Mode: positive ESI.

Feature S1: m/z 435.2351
strong (>30%): 95.085 [C7H11+] 121.101 177.164 [C13H21+] 375.214 [C20H32NaO5+ loss of C2H4O2] 435.235 [C22H36NaO7+ (precursor)]
medium (5-30%): 55.055 [C4H7+] 67.054 [C5H7+] 79.054 [C6H7+] 81.070 [C6H9+] 83.085 [C6H11+] 93.070 [C7H9+] 107.085 [C8H11+] 109.101 [C8H13+] 119.086 [C9H11+] 122.104 123.117 [C9H15+] 133.101 135.117 [C10H15+] 149.133 [C11H17+] 178.167 237.185 [C15H25O2+ loss of C7H11NaO5] 257.105 315.193 [C18H28NaO3+ loss of C4H8O4] 339.104
weak (<5%): 57.070 [C4H9+] 69.070 [C5H9+] 85.065 [C5H9O+] 96.089 97.101 [C7H13+] 108.089 136.120 175.148 [C13H19+] 219.211 [C16H27+] 297.205 321.093 [C14H18NaO7+ loss of C8H18] 376.218
Result: Likely formula C22H36O7 ([M+Na]+, ion C22H36NaO7+). (p = 0.98). Retention 5.8 min.

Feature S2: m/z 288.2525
strong (>30%): 106.086 [C4H12NO2+ loss of C12H22O] 116.071 [C5H10NO2+ loss of C11H24O] 288.253 [C16H34NO3+ (precursor)]
medium (5-30%): 57.070 [C4H9+] 70.065 [C4H8N+] 71.086 [C5H11+] 73.029 [C3H5O2+] 85.101 [C6H13+] 88.076 [C4H10NO+] 102.055 [C4H8NO2+ loss of C12H26O] 228.232 [C14H30NO+ loss of C2H4O2]
weak (<5%): 58.066 [C3H8N+] 74.060 84.960 86.060 104.071 [C4H10NO2+ loss of C12H24O] 210.221 226.253 [C15H32N+ loss of CH2O3] 270.243 [C16H32NO2+ loss of H2O] 270.278
Result: Likely formula C16H33NO3 ([M+H]+, ion C16H34NO3+). (p = 0.75). Retention 5.7 min.

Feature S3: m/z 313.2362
strong (>30%): 71.086 [C5H11+] 81.070 [C6H9+] 95.085 [C7H11+] 99.080 [C6H11O+] 141.127 277.216 [C18H29O2+ loss of 2 H2O] 295.226 [C18H31O3+ loss of H2O]
medium (5-30%): 55.055 [C4H7+] 57.070 [C4H9+] 67.055 [C5H7+] 69.070 [C5H9+] 71.049 [C4H7O+] 79.054 [C6H7+] 83.086 [C6H11+] 84.960 93.070 [C7H9+] 97.101 [C7H13+] 98.975 105.070 [C8H9+] 107.086 [C8H11+] 109.101 [C8H13+] 119.086 [C9H11+ loss of C9H22O4] 121.101 125.096 [C8H13O+ loss of C10H20O3] 127.112 [C8H15O+ loss of C10H18O3] 133.101 135.117 [C10H15+ loss of C8H18O4] 145.102 [C11H13+ loss of C7H20O4] 147.117 [C11H15+ loss of C7H18O4] 149.132 [C11H17+ loss of C7H16O4] 151.112 [C10H15O+ loss of C8H18O3] 161.132 [C12H17+ loss of C6H16O4] 163.111 [C11H15O+ loss of C7H18O3] 169.122 [C10H17O2+ loss of C8H16O2] 296.230 313.235 [C18H33O4+ (precursor)]
Result: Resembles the [M+H]+ spectrum of FA 18:2;O (m/z 297.2424); the precursor differs by +O. That gives C18H32O4 ([M+H]+). The scaffold is a hypothesis. Retention 5.8 min.

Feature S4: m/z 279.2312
strong (>30%): 67.055 [C5H7+] 69.070 [C5H9+] 81.070 [C6H9+ loss of C12H22O2] 93.070 [C7H9+ loss of C11H22O2] 95.085 [C7H11+ loss of C11H20O2] 109.101 [C8H13+ loss of C10H18O2] 121.101 139.112 [C9H15O+ loss of C9H16O] 279.231 [C18H31O2+ (precursor)]
medium (5-30%): 55.018 [C3H3O+] 55.055 [C4H7+] 69.034 [C4H5O+] 71.049 [C4H7O+] 71.086 [C5H11+] 79.054 [C6H7+] 83.049 [C5H7O+ loss of C13H24O] 83.086 [C6H11+ loss of C12H20O2] 84.081 85.065 [C5H9O+ loss of C13H22O] 91.054 [C7H7+ loss of C11H24O2] 97.065 [C6H9O+ loss of C12H22O] 97.101 [C7H13+ loss of C11H18O2] 99.080 [C6H11O+ loss of C12H20O] 107.085 [C8H11+ loss of C10H20O2] 123.117 [C9H15+ loss of C9H16O2] 131.085 [C10H11+ loss of C8H20O2] 133.101 135.117 [C10H15+ loss of C8H16O2] 137.133 [C10H17+ loss of C8H14O2] 147.117 [C11H15+ loss of C7H16O2] 149.133 [C11H17+ loss of C7H14O2] 159.117 173.133 204.044 243.211 [C18H27+ loss of 2 H2O] 261.221 [C18H29O+ loss of H2O]
Result: The ion is best explained as C18H31O2+. Retention 5.8 min.

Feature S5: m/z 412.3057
strong (>30%): 85.028 [C4H5O2+] 371.163 412.306 [C23H42NO5+ (precursor)]
medium (5-30%): 60.081 [C3H10N+] 67.055 [C5H7+] 81.070 [C6H9+] 93.070 [C7H9+] 95.086 [C7H11+] 107.086 [C8H11+] 109.101 [C8H13+] 121.101 372.166
weak (<5%): 69.070 79.054 119.085 133.101 135.117 145.050 149.133 [C11H17+] 173.132 175.148 191.179
Result: Fragments are those of a acylcarnitine. Mass fits CAR 16:2;O, C23H41NO5, as [M+H]+. Retention 5.7 min.

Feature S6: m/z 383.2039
strong (>30%): 383.204 [C18H32NaO7+ (precursor)]
medium (5-30%): 67.055 [C5H7+] 69.034 [C4H5O+] 79.054 [C6H7+] 81.070 [C6H9+] 85.065 [C5H9O+] 97.101 [C7H13+] 103.075 [C5H11O2+] 107.085 [C8H11+] 125.096 [C8H13O+] 185.117 [C10H17O3+ loss of C8H15NaO4] 207.099 [C10H16NaO3+ loss of C8H16O4] 323.183 [C16H28NaO5+ loss of C2H4O2]
weak (<5%): 55.055 [C4H7+] 57.034 [C3H5O+] 57.070 [C4H9+] 59.050 [C3H7O+] 69.070 [C5H9+] 83.049 [C5H7O+] 83.085 95.086 [C7H11+] 129.054 [C6H9O3+] 203.141 [C12H20NaO+ loss of C6H12O6] 245.138 [C12H21O5+ loss of C6H11NaO2] 263.161 [C14H24NaO3+ loss of C4H8O4] 267.120 [C12H20NaO5+ loss of C6H12O2] 283.157 324.187
Result: Likely formula C18H32O7 ([M+Na]+, ion C18H32NaO7+). (p = 0.99). Retention 5.6 min.

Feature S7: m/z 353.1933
strong (>30%): 293.172 [C15H26NaO4+ loss of C2H4O2] 353.194 [C17H30NaO6+ (precursor)]
medium (5-30%): 95.085 [C7H11+] 109.101 [C8H13+] 151.148 [C11H19+] 233.151 [C13H22NaO2+ loss of C4H8O4]
weak (<5%): 81.070 [C6H9+] 83.010 [C2H4NaO2+] 205.091 294.176
Result: Likely formula C17H30O6 ([M+Na]+, ion C17H30NaO6+). (p = 0.99). Retention 5.7 min.

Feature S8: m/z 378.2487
strong (>30%): 69.034 [C4H5O+] 85.065 [C5H9O+] 107.086 [C8H11+] 185.117 [C10H17O3+ loss of C8H19NO4]
medium (5-30%): 55.055 [C4H7+] 67.055 [C5H7+] 79.054 [C6H7+] 81.070 [C6H9+] 97.101 [C7H13+] 125.096 [C8H13O+] 129.055 [C6H9O3+] 245.138 [C12H21O5+ loss of C6H15NO2]
weak (<5%): 57.034 186.121 242.248 [C15H32NO+ loss of C3H4O6]
Result: Likely formula C18H32O7 ([M+NH4]+, ion C18H36NO7+). (p = 0.99). Retention 5.6 min.

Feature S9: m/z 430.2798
strong (>30%): 81.070 [C6H9+] 95.086 [C7H11+] 105.070 [C8H9+] 107.085 [C8H11+] 109.101 [C8H13+] 119.085 [C9H11+] 121.101 133.101 135.117 [C10H15+] 145.101 [C11H13+] 147.117 [C11H15+] 149.133 [C11H17+] 159.117 [C12H15+] 175.148 [C13H19+] 189.164 [C14H21+] 215.179 [C16H23+] 233.190 [C16H25O+ loss of C6H15NO6] 293.211 [C18H29O3+ loss of C4H11NO4] 403.200
medium (5-30%): 67.055 [C5H7+] 71.049 [C4H7O+] 79.054 [C6H7+] 85.065 [C5H9O+] 91.054 [C7H7+] 93.070 [C7H9+] 97.101 [C7H13+] 123.080 [C8H11O+] 131.085 [C10H11+] 137.096 [C9H13O+] 161.133 [C12H17+] 163.148 [C12H19+] 165.091 [C10H13O2+] 173.132 [C13H17+] 187.148 [C14H19+] 191.180 [C14H23+] 353.231 [C20H33O5+ loss of C2H7NO2]
Result: Likely formula C22H36O7 ([M+NH4]+, ion C22H40NO7+). (p = 0.97). Retention 5.8 min.

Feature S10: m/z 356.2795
strong (>30%): 85.028 [C4H5O2+] 356.280 [C20H38NO4+ (precursor)]
medium (5-30%): 60.081 [C3H10N+] 297.206 [C17H29O4+ loss of C3H9N]
weak (<5%): 69.070 95.085 97.101
Result: CAR 13:1, C20H37NO4, [M+H]+; acylcarnitine by its class-specific fragments. Double-bond position and branching are not determined. Retention 5.8 min.

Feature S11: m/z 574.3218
strong (>30%): 81.070 [C6H9+] 89.060 [C4H9O2+] 93.070 [C7H9+] 95.049 [C6H7O+] 95.086 [C7H11+] 105.070 [C8H9+] 119.086 [C9H11+] 121.101 131.086 [C10H11+] 133.101 143.086 [C11H11+] 145.101 [C11H13+] 147.117 [C11H15+] 157.101 [C12H13+] 171.117 [C13H15+] 173.133 [C13H17+] 183.117 [C14H15+] 199.148 [C15H19+] 239.179 [C18H23+] 257.190 [C18H25O+]
medium (5-30%): 71.049 [C4H7O+] 79.054 [C6H7+] 87.044 [C4H7O2+] 91.054 [C7H7+] 107.086 [C8H11+] 117.070 [C9H9+] 129.070 [C10H9+] 133.086 155.086 [C12H11+] 159.117 [C12H15+] 169.101 [C13H13+] 187.148 [C14H19+] 197.133 [C15H17+] 213.164 [C16H21+] 317.211 [C20H29O3+] 377.232 [C22H33O5+ loss of C6H15NO6]
Result: Likely formula C28H44O11 ([M+NH4]+, ion C28H48NO11+). (p = 0.91). Retention 5.7 min.

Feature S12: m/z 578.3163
strong (>30%): 131.086 [C10H11+] 145.101 [C11H13+] 159.117 [C12H15+] 201.164 [C15H21+] 261.185 [C17H25O2+]
medium (5-30%): 67.055 [C5H7+] 79.054 [C6H7+] 81.070 [C6H9+] 91.054 [C7H7+] 93.070 [C7H9+] 95.085 [C7H11+] 105.070 [C8H9+] 107.086 [C8H11+] 109.101 [C8H13+] 117.070 [C9H9+] 119.086 [C9H11+] 121.101 133.101 135.117 [C10H15+] 147.117 [C11H15+] 173.133 [C13H17+] 202.167 321.206 [C19H29O4+] 381.226 [C21H33O6+ loss of C6H15NO6]
weak (<5%): 69.070 85.065 [C5H9O+] 89.060 146.104 160.120 219.174 262.188 441.247
Result: Likely formula C27H44O12 ([M+NH4]+, ion C27H48NO12+). (p = 0.90). Retention 5.8 min.

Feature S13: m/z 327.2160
strong (>30%): 81.070 [C6H9+] 84.960 89.060 93.070 [C7H9+] 95.086 [C7H11+] 105.070 [C8H9+] 107.086 [C8H11+] 133.086 133.101 147.117 [C11H15+ loss of C7H16O5] 149.133 [C11H17+ loss of C7H14O5] 189.164 [C14H21+ loss of C4H10O5]
medium (5-30%): 57.070 [C4H9+] 67.055 [C5H7+] 71.050 [C4H7O+] 79.054 [C6H7+] 85.065 [C5H9O+] 91.054 [C7H7+] 98.975 102.970 109.101 [C8H13+] 116.986 119.085 [C9H11+] 121.101 123.117 [C9H15+] 134.996 135.117 [C10H15+ loss of C8H16O5] 137.132 [C10H17+ loss of C8H14O5] 161.132 [C12H17+ loss of C6H14O5] 163.148 [C12H19+ loss of C6H12O5] 177.112 190.167 207.174 [C14H23O+ loss of C4H8O4] 261.073 270.079 327.214 [C18H31O5+ (precursor)]
Result: Likely formula C18H30O5 ([M+H]+, ion C18H31O5+). (p = 0.97). Retention 5.7 min.

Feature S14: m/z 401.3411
strong (>30%): 67.055 [C5H7+] 69.070 [C5H9+] 71.050 [C4H7O+] 81.070 [C6H9+] 83.086 [C6H11+] 93.070 [C7H9+] 95.085 [C7H11+] 105.070 [C8H9+] 107.086 [C8H11+] 109.101 [C8H13+] 119.086 [C9H11+] 121.101 123.117 [C9H15+] 127.112 [C8H15O+] 133.061 133.101 135.117 [C10H15+] 147.117 [C11H15+] 149.133 [C11H17+] 159.117 [C12H15+] 161.133 [C12H17+] 163.148 [C12H19+] 175.148 [C13H19+] 189.163 [C14H21+] 201.164 [C15H21+] 203.180 [C15H23+ loss of C12H22O2] 205.159 [C14H21O+ loss of C13H24O] 215.180 [C16H23+ loss of C11H22O2] 365.320 [C27H41+ loss of 2 H2O] 383.331 [C27H43O+ loss of H2O] 401.342 [C27H45O2+ (precursor)]
medium (5-30%): 79.054 [C6H7+] 91.054 [C7H7+] 116.986 145.101 [C11H13+] 187.148 [C14H19+]
Result: Ion formula C27H45O2+; adduct and structure open. (p = 1.00). Retention 5.7 min.
Possible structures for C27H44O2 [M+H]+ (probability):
- 24-oxocholest-25-en-3beta-ol, C=C(C)C(=O)CCC(C)C1CCC2C3CCC4CC(O)CCC4(C)C3CCC12C 30%
- C=C(C)C(=O)CCC(C)C1CCC2C3C(O)CC4CCCCC4(C)C3CCC12C 4%
- CCCC(=O)CCC(C)C1CCC2C3CC=C4CC(O)CCC4(C)C3CCC12C 4%
- CC(CCCC1(O)CC1)C1CCC2C3CC=C4CC(O)CCC4(C)C3CCC12C 4%
- none of these 58%

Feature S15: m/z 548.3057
strong (>30%): 95.049 [C6H7O+] 173.132 [C13H17+] 231.174 [C16H23O+] 351.217 [C20H31O5+ loss of C6H15NO6]
medium (5-30%): 57.070 [C4H9+] 67.055 [C5H7+] 69.070 [C5H9+] 71.049 [C4H7O+] 71.086 [C5H11+] 79.054 [C6H7+] 81.070 [C6H9+] 89.060 [C4H9O2+] 91.054 [C7H7+] 93.070 [C7H9+] 95.085 [C7H11+] 105.070 [C8H9+] 107.085 [C8H11+] 117.070 [C9H9+] 119.086 [C9H11+] 121.065 [C8H9O+] 131.085 [C10H11+] 133.086 133.101 143.086 [C11H11+] 145.101 [C11H13+] 147.081 [C10H11O+] 147.117 [C11H15+] 157.101 [C12H13+] 161.133 [C12H17+] 171.117 [C13H15+] 187.148 [C14H19+] 189.164 [C14H21+] 213.164 [C16H21+] 232.178 291.195 [C18H27O3+] 377.237
Result: Likely formula C26H42O11 ([M+NH4]+, ion C26H46NO11+). (p = 0.98). Retention 5.8 min.

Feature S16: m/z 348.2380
strong (>30%): 95.086 [C7H11+] 151.148 [C11H19+ loss of C6H15NO6]
medium (5-30%): 67.055 [C5H7+] 81.070 [C6H9+] 109.101 [C8H13+]
weak (<5%): 69.070 211.169 [C13H23O2+ loss of C4H11NO4]
Result: Ion formula C17H34NO6+; adduct and structure open. (p = 1.00). Retention 5.8 min.

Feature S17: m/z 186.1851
strong (>30%): 57.070 [C4H9+ loss of C7H15NO] 186.185 [C11H24NO+ (precursor)]
medium (5-30%): 71.086 [C5H11+ loss of C6H13NO] 84.044 85.101 [C6H13+ loss of C5H11NO] 126.055 144.066
weak (<5%): 55.055 60.045 [C2H6NO+ loss of C9H18] 69.070 [C5H9+ loss of C6H15NO] 83.086 [C6H11+ loss of C5H13NO] 84.960 86.097 [C5H12N+ loss of C6H12O] 88.076 96.044 98.060 124.039 127.059 128.107 [C7H14NO+ loss of C4H10] 140.143 [C9H18N+ loss of C2H6O] 145.133 168.066
Result: Ion formula C11H24NO+; adduct and structure open. (p = 1.00). Retention 5.7 min.

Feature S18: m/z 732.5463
strong (>30%): 59.050 [C3H7O+] 117.091 [C6H13O2+]
medium (5-30%): 57.034 [C3H5O+] 115.075 [C6H11O2+] 175.133 [C9H19O3+]
weak (<5%): 233.175
Result: [M+NH4]+ of C36H74O13: PPG (12), CC(O)COC(C)COC(C)COC(C)COC(C)COC(C)COC(C)COC(C)COC(C)COC(C)COC(C)COC(C)CO. Class: Organooxygen compounds. (p = 0.95). Retention 5.7 min.
Possible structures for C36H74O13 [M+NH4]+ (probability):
- PPG (12), CC(O)COC(C)COC(C)COC(C)COC(C)COC(C)COC(C)COC(C)COC(C)COC(C)COC(C)COC(C)CO 95%
- none of these 5%

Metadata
Source: Homo sapiens
Instrument: Q Exactive
Study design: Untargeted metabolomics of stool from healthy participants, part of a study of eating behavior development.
Clinical group: healthy
Method: C18 RP-UHPLC, Q Exactive, positive mode
Material: stool
Extract: ethanol-water (9:1)
Data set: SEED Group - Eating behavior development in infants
Tags: Metabolomics
Accession: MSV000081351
